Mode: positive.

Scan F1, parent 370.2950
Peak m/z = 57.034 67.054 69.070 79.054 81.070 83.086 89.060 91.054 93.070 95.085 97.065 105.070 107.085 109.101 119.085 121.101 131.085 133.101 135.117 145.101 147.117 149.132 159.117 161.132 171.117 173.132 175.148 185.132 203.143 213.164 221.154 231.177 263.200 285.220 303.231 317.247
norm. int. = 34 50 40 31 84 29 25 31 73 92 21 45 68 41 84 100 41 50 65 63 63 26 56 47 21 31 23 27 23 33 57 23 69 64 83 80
annotation = [C3H5O+] [C5H7+] [C5H9+] [C6H7+] [C6H9+] [C6H11+] - [C7H7+] [C7H9+] [C7H11+] [C6H9O+] [C8H9+] [C8H11+] [C8H13+] [C9H11+] - [C10H11+] [C10H13+] [C10H15+] [C11H13+] [C11H15+] [C11H17+] [C12H15+] [C12H17+] [C13H15+] [C13H17+] [C13H19+] [C14H17+] [C14H19O+] - - - - [C20H29O+ (CH11NO3 lost)] [C20H31O2+ (CH9NO2 lost)] [C21H33O2+ (2 H2O + NH3 lost)]
Identity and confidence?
Likely formula C21H36O4 ([M+NH4]+, ion C21H40NO4+). Estimated probability 0.98. Retention time: 4.6 min.
Ranked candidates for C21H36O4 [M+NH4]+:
  CCC(O)CCCC=CC1CCC(=O)C1CCCCCCC(=O)OC (0.07)
  COC(=O)CCCC=CCC1C(O)CCC1C=CCCCCCCO (0.03)
  not listed (0.90)

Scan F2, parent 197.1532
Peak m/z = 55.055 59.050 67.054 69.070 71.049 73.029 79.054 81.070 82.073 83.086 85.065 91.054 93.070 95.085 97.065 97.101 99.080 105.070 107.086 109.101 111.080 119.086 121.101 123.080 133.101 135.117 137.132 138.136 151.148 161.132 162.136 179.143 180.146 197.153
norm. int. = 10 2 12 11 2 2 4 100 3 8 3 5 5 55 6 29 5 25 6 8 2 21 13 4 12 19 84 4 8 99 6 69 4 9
annotation = [C4H7+] - [C5H7+] [C5H9+] - - [C6H7+] [C6H9+] - [C6H11+] - [C7H7+] [C7H9+] [C7H11+] [C6H9O+] [C7H13+] [C6H11O+ (C6H10O lost)] [C8H9+ (C4H12O2 lost)] [C8H11+ (C4H10O2 lost)] [C8H13+ (C4H8O2 lost)] - [C9H11+ (C3H10O2 lost)] - - [C10H13+ (C2H8O2 lost)] [C10H15+ (C2H6O2 lost)] [C10H17+ (C2H4O2 lost)] - [C11H19+ (CH2O2 lost)] [C12H17+ (2 H2O lost)] - [C12H19O+ (H2O lost)] - [precursor]
Which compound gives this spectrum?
The ion is C12H21O2+. Estimated probability 1.00. Retention time: 4.6 min.

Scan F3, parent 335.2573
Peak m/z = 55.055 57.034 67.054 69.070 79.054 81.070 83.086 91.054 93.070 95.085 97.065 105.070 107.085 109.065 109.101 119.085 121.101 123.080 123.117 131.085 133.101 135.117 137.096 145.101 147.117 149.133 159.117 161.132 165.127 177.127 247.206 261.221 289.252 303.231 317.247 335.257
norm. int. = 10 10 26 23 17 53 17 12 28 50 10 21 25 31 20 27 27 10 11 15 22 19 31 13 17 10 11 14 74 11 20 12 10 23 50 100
annotation = [C4H7+] [C3H5O+] [C5H7+] [C5H9+] [C6H7+] [C6H9+] [C6H11+] [C7H7+] [C7H9+] [C7H11+] [C6H9O+] [C8H9+] [C8H11+] [C7H9O+] [C8H13+] [C9H11+] - [C8H11O+] [C9H15+] [C10H11+] [C10H13+] [C10H15+] [C9H13O+] [C11H13+] [C11H15+] [C11H17+] [C12H15+] [C12H17+] [C11H17O+] [C12H17O+] [C17H27O+ (C4H8O2 lost)] [C18H29O+ (C3H6O2 lost)] [C20H33O+ (CH2O2 lost)] [C20H31O2+ (CH4O lost)] [C21H33O2+ (H2O lost)] [precursor]
What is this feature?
The ion is C21H35O3+. Estimated probability 1.00. Retention time: 4.6 min.

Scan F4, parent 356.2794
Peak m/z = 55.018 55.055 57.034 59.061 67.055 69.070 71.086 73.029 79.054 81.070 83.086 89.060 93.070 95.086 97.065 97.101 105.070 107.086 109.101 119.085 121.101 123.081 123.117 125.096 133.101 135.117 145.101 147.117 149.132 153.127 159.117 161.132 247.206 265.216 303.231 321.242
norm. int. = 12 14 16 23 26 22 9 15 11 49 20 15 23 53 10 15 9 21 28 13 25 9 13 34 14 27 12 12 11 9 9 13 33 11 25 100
annotation = [C3H3O+] [C4H7+] [C3H5O+] - [C5H7+] [C5H9+] [C5H11+] [C3H5O2+] [C6H7+] [C6H9+] [C6H11+] - [C7H9+] [C7H11+] [C6H9O+] [C7H13+] [C8H9+] [C8H11+] [C8H13+] [C9H11+] - [C8H11O+] [C9H15+] [C8H13O+] [C10H13+] [C10H15+] [C11H13+] [C11H15+] [C11H17+] [C10H17O+] [C12H15+] [C12H17+] [C17H27O+] [C17H29O2+ (C3H9NO2 lost)] [C20H31O2+ (2 H2O + NH3 lost)] [C20H33O3+ (H2O + NH3 lost)]
Identity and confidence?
The ion is C20H38NO4+. Estimated probability 1.00. Retention time: 4.7 min.

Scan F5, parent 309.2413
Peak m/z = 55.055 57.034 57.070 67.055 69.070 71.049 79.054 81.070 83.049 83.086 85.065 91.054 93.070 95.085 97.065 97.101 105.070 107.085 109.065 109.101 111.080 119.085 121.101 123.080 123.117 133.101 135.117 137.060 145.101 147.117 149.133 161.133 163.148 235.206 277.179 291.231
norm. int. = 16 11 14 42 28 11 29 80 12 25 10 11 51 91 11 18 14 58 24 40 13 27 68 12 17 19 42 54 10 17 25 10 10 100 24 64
annotation = [C4H7+] [C3H5O+] [C4H9+] [C5H7+] [C5H9+] [C4H7O+] [C6H7+] [C6H9+] [C5H7O+] [C6H11+] [C5H9O+] [C7H7+] [C7H9+] [C7H11+] [C6H9O+] [C7H13+] [C8H9+] [C8H11+] [C7H9O+] [C8H13+] [C7H11O+] [C9H11+] - [C8H11O+] [C9H15+] [C10H13+] [C10H15+] [C8H9O2+] [C11H13+] [C11H15+] [C11H17+] [C12H17+] [C12H19+] [C16H27O+ (C3H6O2 lost)] - [C19H31O2+ (H2O lost)]
Identity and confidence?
The ion is C19H33O3+. Estimated probability 1.00. Retention time: 4.7 min.

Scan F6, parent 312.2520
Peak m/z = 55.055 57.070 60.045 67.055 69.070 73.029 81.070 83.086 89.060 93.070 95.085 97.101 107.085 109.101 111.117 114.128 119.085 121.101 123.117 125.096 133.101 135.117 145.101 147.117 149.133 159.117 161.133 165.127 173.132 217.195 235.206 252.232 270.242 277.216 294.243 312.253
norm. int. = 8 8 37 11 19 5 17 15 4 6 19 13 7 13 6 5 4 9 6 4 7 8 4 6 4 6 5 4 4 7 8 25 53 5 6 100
annotation = [C4H7+] [C4H9+] [C2H6NO+] [C5H7+] [C5H9+] [C3H5O2+] [C6H9+] [C6H11+] - [C7H9+] [C7H11+] [C7H13+] [C8H11+] [C8H13+] [C8H15+] [C7H16N+] [C9H11+] - [C9H15+] [C8H13O+] [C10H13+] [C10H15+] [C11H13+] [C11H15+] [C11H17+] [C12H15+] [C12H17+] [C11H17O+] - [C16H25+ (C2H9NO3 lost)] [C16H27O+ (C2H7NO2 lost)] [C16H30NO+ (C2H4O2 lost)] [C16H32NO2+ (C2H2O lost)] [C18H29O2+ (H2O + NH3 lost)] [C18H32NO2+ (H2O lost)] [precursor]
Identity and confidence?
The ion is C18H34NO3+. Estimated probability 0.99. Retention time: 4.5 min.

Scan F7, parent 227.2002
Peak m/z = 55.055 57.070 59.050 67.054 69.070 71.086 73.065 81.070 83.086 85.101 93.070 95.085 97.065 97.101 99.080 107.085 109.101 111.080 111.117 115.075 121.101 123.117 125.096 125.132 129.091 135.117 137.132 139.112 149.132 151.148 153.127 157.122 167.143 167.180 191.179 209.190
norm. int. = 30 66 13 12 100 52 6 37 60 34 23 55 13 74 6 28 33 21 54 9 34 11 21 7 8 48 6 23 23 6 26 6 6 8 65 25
annotation = [C4H7+] [C4H9+] [C3H7O+] [C5H7+] [C5H9+] [C5H11+] [C4H9O+] [C6H9+] [C6H11+] [C6H13+] [C7H9+] [C7H11+] [C6H9O+] [C7H13+] [C6H11O+] [C8H11+] [C8H13+] [C7H11O+] [C8H15+] [C6H11O2+] - [C9H15+] [C8H13O+] [C9H17+] [C7H13O2+ (C7H14 lost)] - [C10H17+ (C4H10O2 lost)] [C9H15O+ (C5H12O lost)] [C11H17+ (C3H10O2 lost)] [C11H19+ (C3H8O2 lost)] [C10H17O+ (C4H10O lost)] [C9H17O2+ (C5H10 lost)] [C11H19O+ (C3H8O lost)] [C12H23+ (C2H4O2 lost)] [C14H23+ (2 H2O lost)] [C14H25O+ (H2O lost)]
Annotation?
The ion is C14H27O2+. Estimated probability 1.00. Retention time: 4.6 min.

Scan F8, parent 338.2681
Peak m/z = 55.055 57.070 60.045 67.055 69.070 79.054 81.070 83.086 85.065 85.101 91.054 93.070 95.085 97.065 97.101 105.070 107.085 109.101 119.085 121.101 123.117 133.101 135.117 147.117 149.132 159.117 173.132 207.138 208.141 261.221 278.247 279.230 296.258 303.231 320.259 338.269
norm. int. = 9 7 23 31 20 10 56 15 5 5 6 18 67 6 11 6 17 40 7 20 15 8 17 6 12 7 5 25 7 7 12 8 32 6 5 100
annotation = [C4H7+] [C4H9+] [C2H6NO+] [C5H7+] [C5H9+] [C6H7+] [C6H9+] [C6H11+] [C5H9O+] [C6H13+] [C7H7+] [C7H9+] [C7H11+] [C6H9O+] [C7H13+] [C8H9+] [C8H11+] [C8H13+] [C9H11+] - [C9H15+] [C10H13+] [C10H15+] [C11H15+] [C11H17+] [C12H15+] [C13H17+] [C13H19O2+] - [C18H29O+ (C2H7NO2 lost)] [C18H32NO+ (C2H4O2 lost)] [C18H31O2+ (C2H5NO lost)] [C18H34NO2+ (C2H2O lost)] [C20H31O2+ (H2O + NH3 lost)] [C20H34NO2+ (H2O lost)] [precursor]
Best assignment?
The ion is C20H36NO3+. Estimated probability 1.00. Retention time: 4.7 min.

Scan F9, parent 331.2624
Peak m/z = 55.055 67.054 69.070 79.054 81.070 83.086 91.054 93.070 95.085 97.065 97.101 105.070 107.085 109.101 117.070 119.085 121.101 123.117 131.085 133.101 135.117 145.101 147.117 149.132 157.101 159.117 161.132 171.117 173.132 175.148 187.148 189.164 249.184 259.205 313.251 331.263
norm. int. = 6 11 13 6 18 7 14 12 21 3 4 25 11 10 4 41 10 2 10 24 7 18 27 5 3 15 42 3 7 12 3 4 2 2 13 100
annotation = [C4H7+] [C5H7+] [C5H9+] [C6H7+] [C6H9+] [C6H11+] [C7H7+] [C7H9+] [C7H11+] [C6H9O+] [C7H13+] [C8H9+] [C8H11+] [C8H13+] [C9H9+] [C9H11+] - [C9H15+] [C10H11+] [C10H13+] [C10H15+] [C11H13+] [C11H15+] [C11H17+] [C12H13+] [C12H15+] [C12H17+] [C13H15+] [C13H17+] [C13H19+] [C14H19+] [C14H21+] [C16H25O2+ (C6H10 lost)] [C18H27O+ (C4H8O lost)] [C22H33O+ (H2O lost)] [precursor]
What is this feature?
The ion is C22H35O2+. Estimated probability 1.00. Retention time: 4.6 min.

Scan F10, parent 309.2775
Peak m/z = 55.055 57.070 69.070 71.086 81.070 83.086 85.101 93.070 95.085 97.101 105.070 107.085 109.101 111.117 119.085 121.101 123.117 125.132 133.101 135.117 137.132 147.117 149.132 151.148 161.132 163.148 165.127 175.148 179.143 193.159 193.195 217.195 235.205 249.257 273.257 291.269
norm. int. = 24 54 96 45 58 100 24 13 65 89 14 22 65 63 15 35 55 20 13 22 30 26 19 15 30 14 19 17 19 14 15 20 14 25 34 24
annotation = [C4H7+] [C4H9+] [C5H9+] [C5H11+] [C6H9+] [C6H11+] [C6H13+] [C7H9+] [C7H11+] [C7H13+] [C8H9+] [C8H11+] [C8H13+] [C8H15+] [C9H11+] - [C9H15+] [C9H17+] [C10H13+] [C10H15+] [C10H17+] [C11H15+] [C11H17+] [C11H19+] [C12H17+] [C12H19+] [C11H17O+] - [C12H19O+] [C13H21O+] [C14H25+] - [C16H27O+ (C4H10O lost)] [C18H33+ (C2H4O2 lost)] [C20H33+ (2 H2O lost)] [C20H35O+ (H2O lost)]
Identity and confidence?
The ion is C20H37O2+. Likely class: Fatty Acyls. Estimated probability 1.00. Retention time: 4.6 min.

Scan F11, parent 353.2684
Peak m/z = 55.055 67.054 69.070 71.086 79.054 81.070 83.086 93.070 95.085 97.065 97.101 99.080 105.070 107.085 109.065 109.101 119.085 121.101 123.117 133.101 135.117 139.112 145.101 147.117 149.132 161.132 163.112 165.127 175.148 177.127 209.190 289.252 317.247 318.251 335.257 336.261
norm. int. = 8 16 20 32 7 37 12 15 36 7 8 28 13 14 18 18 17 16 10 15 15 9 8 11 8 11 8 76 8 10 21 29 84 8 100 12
annotation = [C4H7+] [C5H7+] [C5H9+] [C5H11+] [C6H7+] [C6H9+] [C6H11+] [C7H9+] [C7H11+] [C6H9O+] [C7H13+] [C6H11O+] [C8H9+] [C8H11+] - [C8H13+] [C9H11+] - [C9H15+] [C10H13+] [C10H15+] [C9H15O+] [C11H13+] [C11H15+] [C11H17+] [C12H17+] [C11H15O+] [C11H17O+] - [C12H17O+] - [C20H33O+ (CH2O2 + H2O lost)] [C21H33O2+ (2 H2O lost)] - [C21H35O3+ (H2O lost)] -
What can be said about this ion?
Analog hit: FA 18:2;O | [M+H]+ | delta +56.0262 | +C3H4O. (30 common, 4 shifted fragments) Formula C21H36O4, [M+H]+. The formula is firmer than the structure. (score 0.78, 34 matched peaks). Retention time: 4.6 min.

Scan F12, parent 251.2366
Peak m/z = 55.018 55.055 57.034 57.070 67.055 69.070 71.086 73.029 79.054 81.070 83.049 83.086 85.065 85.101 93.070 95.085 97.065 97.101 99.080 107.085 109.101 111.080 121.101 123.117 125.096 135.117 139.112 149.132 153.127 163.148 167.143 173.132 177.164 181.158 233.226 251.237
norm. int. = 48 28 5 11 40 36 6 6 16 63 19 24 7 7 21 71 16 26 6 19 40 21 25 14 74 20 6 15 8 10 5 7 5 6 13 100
annotation = [C3H3O+] [C4H7+] [C3H5O+] [C4H9+] [C5H7+] [C5H9+] [C5H11+] - [C6H7+] [C6H9+] [C5H7O+] [C6H11+] [C5H9O+] [C6H13+] [C7H9+] [C7H11+] [C6H9O+] [C7H13+] [C6H11O+] [C8H11+] [C8H13+] [C7H11O+] - [C9H15+] [C8H13O+] [C10H15+] [C9H15O+] [C11H17+] [C10H17O+ (C7H14 lost)] [C12H19+ (C5H12O lost)] [C11H19O+ (C6H12 lost)] - [C13H21+ (C4H10O lost)] [C12H21O+ (C5H10 lost)] [C17H29+ (H2O lost)] [precursor]
Which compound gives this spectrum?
The ion is C17H31O+. Estimated probability 1.00. Retention time: 4.7 min.

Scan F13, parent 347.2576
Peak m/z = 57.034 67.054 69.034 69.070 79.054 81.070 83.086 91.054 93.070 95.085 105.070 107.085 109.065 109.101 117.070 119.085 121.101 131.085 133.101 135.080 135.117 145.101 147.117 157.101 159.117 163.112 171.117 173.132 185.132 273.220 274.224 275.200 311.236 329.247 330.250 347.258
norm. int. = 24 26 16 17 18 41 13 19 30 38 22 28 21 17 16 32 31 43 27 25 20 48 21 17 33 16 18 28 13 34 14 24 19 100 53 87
annotation = [C3H5O+] [C5H7+] [C4H5O+] [C5H9+] [C6H7+] [C6H9+] [C6H11+] [C7H7+] [C7H9+] [C7H11+] [C8H9+] [C8H11+] [C7H9O+] [C8H13+] [C9H9+] [C9H11+] - [C10H11+] [C10H13+] [C9H11O+] [C10H15+] [C11H13+] [C11H15+] [C12H13+] [C12H15+] [C11H15O+] [C13H15+] [C13H17+] [C14H17+] [C19H29O+ (C3H6O2 lost)] - [C18H27O2+ (C4H8O lost)] [C22H31O+ (2 H2O lost)] [C22H33O2+ (H2O lost)] - [precursor]
Best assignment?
The ion is C22H35O3+. Estimated probability 1.00. Retention time: 4.7 min.

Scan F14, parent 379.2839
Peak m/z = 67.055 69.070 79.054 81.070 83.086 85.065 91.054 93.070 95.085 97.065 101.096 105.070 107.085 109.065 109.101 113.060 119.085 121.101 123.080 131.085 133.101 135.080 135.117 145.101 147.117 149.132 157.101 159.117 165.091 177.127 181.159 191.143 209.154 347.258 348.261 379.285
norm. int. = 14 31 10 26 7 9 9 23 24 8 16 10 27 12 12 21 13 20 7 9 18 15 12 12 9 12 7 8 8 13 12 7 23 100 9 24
annotation = [C5H7+] [C5H9+] [C6H7+] [C6H9+] [C6H11+] [C5H9O+] [C7H7+] [C7H9+] [C7H11+] [C6H9O+] [C6H13O+] [C8H9+] [C8H11+] [C7H9O+] [C8H13+] [C6H9O2+] [C9H11+] - [C8H11O+] [C10H11+] [C10H13+] [C9H11O+] [C10H15+] [C11H13+] [C11H15+] [C11H17+] [C12H13+] [C12H15+] [C10H13O2+] [C12H17O+] [C12H21O+] [C13H19O+] [C13H21O2+] [C22H35O3+ (CH4O lost)] - [precursor]
What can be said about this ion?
Likely formula C23H38O4 ([M+H]+, ion C23H39O4+). Estimated probability 0.82. Retention time: 4.5 min.

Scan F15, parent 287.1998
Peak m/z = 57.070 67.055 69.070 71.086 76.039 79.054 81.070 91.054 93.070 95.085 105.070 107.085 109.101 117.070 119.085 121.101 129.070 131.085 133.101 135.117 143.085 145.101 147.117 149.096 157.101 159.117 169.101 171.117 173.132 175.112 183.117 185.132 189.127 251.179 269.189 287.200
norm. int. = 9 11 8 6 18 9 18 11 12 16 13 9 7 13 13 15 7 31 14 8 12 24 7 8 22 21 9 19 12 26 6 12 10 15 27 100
annotation = [C4H9+] [C5H7+] [C5H9+] [C5H11+] - [C6H7+] [C6H9+] [C7H7+] [C7H9+] [C7H11+] [C8H9+] [C8H11+] [C8H13+] [C9H9+] [C9H11+] - [C10H9+] [C10H11+] [C10H13+] [C10H15+] [C11H11+] [C11H13+] [C11H15+] [C10H13O+] [C12H13+] [C12H15+] [C13H13+] [C13H15+] [C13H17+] [C12H15O+] [C14H15+] [C14H17+] [C13H17O+ (C6H10O lost)] [C19H23+ (2 H2O lost)] [C19H25O+ (H2O lost)] [precursor]
Best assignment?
The ion is C19H27O2+. Estimated probability 0.99. Retention time: 4.5 min.

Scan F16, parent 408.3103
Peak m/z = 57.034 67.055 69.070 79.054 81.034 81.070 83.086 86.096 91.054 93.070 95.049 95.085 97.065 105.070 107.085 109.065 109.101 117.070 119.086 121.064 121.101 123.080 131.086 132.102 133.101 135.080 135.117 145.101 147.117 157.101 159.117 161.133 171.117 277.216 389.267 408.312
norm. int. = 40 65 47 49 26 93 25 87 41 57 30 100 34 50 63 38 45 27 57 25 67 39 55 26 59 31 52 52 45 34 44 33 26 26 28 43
annotation = [C3H5O+] [C5H7+] [C5H9+] [C6H7+] [C5H5O+] [C6H9+] [C6H11+] - [C7H7+] [C7H9+] [C6H7O+] [C7H11+] [C6H9O+] [C8H9+] [C8H11+] [C7H9O+] [C8H13+] [C9H9+] [C9H11+] [C8H9O+] - [C8H11O+] [C10H11+] - [C10H13+] [C9H11O+] [C10H15+] [C11H13+] [C11H15+] [C12H13+] [C12H15+] [C12H17+] [C13H15+] [C18H29O2+] - [precursor]
What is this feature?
The ion is C24H42NO4+. Estimated probability 1.00. Retention time: 4.5 min.

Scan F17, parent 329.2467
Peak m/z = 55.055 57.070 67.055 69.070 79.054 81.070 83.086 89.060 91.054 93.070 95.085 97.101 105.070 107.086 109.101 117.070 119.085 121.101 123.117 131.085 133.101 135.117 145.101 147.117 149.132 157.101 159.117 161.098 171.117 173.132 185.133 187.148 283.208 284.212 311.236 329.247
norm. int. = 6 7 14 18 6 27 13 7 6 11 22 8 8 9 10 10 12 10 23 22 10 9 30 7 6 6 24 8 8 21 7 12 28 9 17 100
annotation = [C4H7+] [C4H9+] [C5H7+] [C5H9+] [C6H7+] [C6H9+] [C6H11+] - [C7H7+] [C7H9+] [C7H11+] [C7H13+] [C8H9+] [C8H11+] [C8H13+] [C9H9+] [C9H11+] - [C9H15+] [C10H11+] [C10H13+] [C10H15+] [C11H13+] [C11H15+] [C11H17+] [C12H13+] [C12H15+] - [C13H15+] [C13H17+] [C14H17+] [C14H19+] - - [C22H31O+ (H2O lost)] [precursor]
Identity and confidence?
The ion is C22H33O2+. Estimated probability 1.00. Co-elutes with F13, which gives this ion as a fragment: possibly formed in the source. Retention time: 4.7 min.

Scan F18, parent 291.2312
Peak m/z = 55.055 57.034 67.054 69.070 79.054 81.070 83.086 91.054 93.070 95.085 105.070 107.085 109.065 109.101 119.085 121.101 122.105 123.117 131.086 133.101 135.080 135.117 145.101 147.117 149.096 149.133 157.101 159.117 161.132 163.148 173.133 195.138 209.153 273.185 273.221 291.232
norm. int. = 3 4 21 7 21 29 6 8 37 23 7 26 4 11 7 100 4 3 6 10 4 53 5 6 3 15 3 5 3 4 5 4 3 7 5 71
annotation = - [C3H5O+] [C5H7+] [C5H9+] [C6H7+] [C6H9+] [C6H11+] [C7H7+] [C7H9+] [C7H11+] [C8H9+] [C8H11+] - [C8H13+] [C9H11+] - - - [C10H11+] [C10H13+] - [C10H15+] [C11H13+] [C11H15+] - [C11H17+] - [C12H15+] - [C12H19+] [C13H17+] - - - [C19H29O+ (H2O lost)] [precursor]
What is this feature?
The ion is C19H31O2+. Likely class: Fatty Acyls. Estimated probability 1.00. Retention time: 4.5 min.

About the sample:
Source given for the study: environmental samples
Mass spectrometer: Q Exactive
Preparation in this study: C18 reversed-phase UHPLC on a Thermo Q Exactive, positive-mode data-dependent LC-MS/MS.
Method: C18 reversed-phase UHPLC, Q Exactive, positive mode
Study: EMP 500 Metabolomics
MassIVE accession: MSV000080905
